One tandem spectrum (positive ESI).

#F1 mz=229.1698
70.0659;16.74 <C4H8N+>
72.0814;4.70 <C4H10N+>
86.0972;3.63 <C5H12N+>
151.1233;3.29 <C9H15N2+ loss of C6H6>
170.0964;2.49 <C12H12N+ loss of C3H9N>
181.0976;2.47
187.1233;2.54 <C12H15N2+ loss of C3H6>
211.1239;3.22
212.2388;2.42
229.1704;100.00 <precursor>
Assignment: Ion formula C15H21N2+; adduct and structure open. Observed at 9.6 min.

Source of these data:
Source: Caenorhabditis elegans
Instrument: Q Exactive HF
Preparation in this study: Methanol extraction of lyophilized worm pellets or spent medium; Vanquish UHPLC, Hypersil GOLD C18, water-acetonitrile with 0.1% formic acid; Q Exactive HF, positive mode, MS2 acquisition.
This injection: material: spent medium (exo-metabolome); genotype: glo-1 null mutant; method: MS2 acquisition: top5
Study: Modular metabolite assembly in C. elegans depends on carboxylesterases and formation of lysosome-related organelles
